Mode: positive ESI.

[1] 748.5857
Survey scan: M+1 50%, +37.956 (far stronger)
184.074	999 <C5H15NO4P+>
Annotation?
Fragments are those of a phosphatidylcholine. Mass fits PC 33:0, C41H82NO8P, as [M+H]+. RT 11.1 min. CE 27.5.

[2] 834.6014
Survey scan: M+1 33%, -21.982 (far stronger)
184.074	999 <C5H15NO4P+>
86.097	54 <C5H12N+>
146.982	42
Best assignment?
[M+H]+ of PC 40:6, C48H84NO8P. RT 11.1 min. CE 27.5.

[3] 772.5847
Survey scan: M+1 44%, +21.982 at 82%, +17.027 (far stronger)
184.074	999 <C5H15NO4P+>
185.078	52
603.534	47 <C39H71O4+>
91.954	41
Annotation?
Likely formula C43H82NO8P ([M+H]+, ion C43H83NO8P+). Class: Glycerophospholipids. RT 11.5 min. CE 27.5.

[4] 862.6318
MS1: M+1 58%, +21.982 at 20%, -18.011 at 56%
184.074	999 <C5H15NO4P+>
86.097	49 <C5H12N+>
Which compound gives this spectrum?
Likely formula C50H88NO8P ([M+H]+, ion C50H89NO8P+). RT 11.6 min. CE 27.5.

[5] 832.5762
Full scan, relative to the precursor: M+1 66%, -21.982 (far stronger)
649.517	999
146.982	857 <C2H5NaO4P+>
86.097	388 <C5H12N+>
91.950	255
184.074	235
773.509	144 <C43H75NaO8P+ (loss of C3H9N)>
341.306	108 <C21H41O3+>
627.533	82
91.956	81
489.238	45 <C25H39NaO6P+>
552.420	42
Identity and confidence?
Likely formula C46H84NO8P ([M+Na]+, ion C46H84NNaO8P+). Class: Glycerophospholipids. RT 11.1 min. CE 27.5.

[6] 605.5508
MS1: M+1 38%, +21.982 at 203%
95.086	999 <C7H11+>
81.070	765 <C6H9+>
605.551	750 <C39H73O4+ precursor>
57.070	659 <C4H9+>
71.086	655 <C5H11+>
83.086	590 <C6H11+>
97.101	565 <C7H13+>
109.101	549 <C8H13+>
69.070	470 <C5H9+>
67.054	370 <C5H7+>
135.117	323 <C10H15+>
85.101	302 <C6H13+>
123.117	265 <C9H15+>
111.117	234 <C8H15+>
Best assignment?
Ion formula C39H73O4+; adduct and structure open. RT 11.5 min. CE 27.5.

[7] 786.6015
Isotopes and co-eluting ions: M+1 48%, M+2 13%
184.074	999 <C5H15NO4P+>
86.097	41 <C5H12N+>
Which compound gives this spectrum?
phosphatidylcholine; PC 36:2; C44H84NO8P; [M+H]+. RT 11.3 min. CE 27.5.

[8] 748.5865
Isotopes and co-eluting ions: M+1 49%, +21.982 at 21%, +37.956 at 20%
184.074	999 <C5H15NO4P+>
What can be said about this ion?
Likely formula C41H82NO8P ([M+H]+, ion C41H83NO8P+). Class: Glycerophospholipids. RT 11.6 min. CE 27.5.

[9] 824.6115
184.074	999 <C5H15NO4P+>
162.956	321
86.097	195 <C5H12N+>
91.954	127
91.947	54
765.484	43
What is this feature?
Likely formula C47H86NO8P ([M+H]+, ion C47H87NO8P+). Class: Glycerophospholipids. RT 11.3 min. CE 27.5.

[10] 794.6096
184.074	999 <C5H15NO4P+>
91.954	68
Annotation?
ether phosphatidylcholine; PC O-38:5; C46H84NO7P; [M+H]+. RT 11.2 min. CE 27.5.

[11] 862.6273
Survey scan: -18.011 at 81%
184.074	999 <C5H15NO4P+>
91.952	163
501.054	47
655.253	42
Identity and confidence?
[M+H]+ of PC 42:6, C50H88NO8P (rule-based lipid annotation). RT 11.2 min. CE 27.5.

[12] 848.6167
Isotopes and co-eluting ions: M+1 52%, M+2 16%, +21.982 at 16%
184.074	999 <C5H15NO4P+>
86.097	51 <C5H12N+>
Identity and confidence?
Ion formula C49H87NO8P+; adduct and structure open. Class: Glycerophospholipids. RT 11.5 min. CE 27.5.

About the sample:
Sample origin: Mus musculus
Instrument: Thermo Q Exactive Orbitrap
Treatment: dimethyl fumarate
Medium: control diet
Material: blood plasma
Sample metadata: diet: ctrl; chromatography: Reversed phase; Thermo Acclaim C30 (150 x 2.1mm,3um); sample source: Plasma
Data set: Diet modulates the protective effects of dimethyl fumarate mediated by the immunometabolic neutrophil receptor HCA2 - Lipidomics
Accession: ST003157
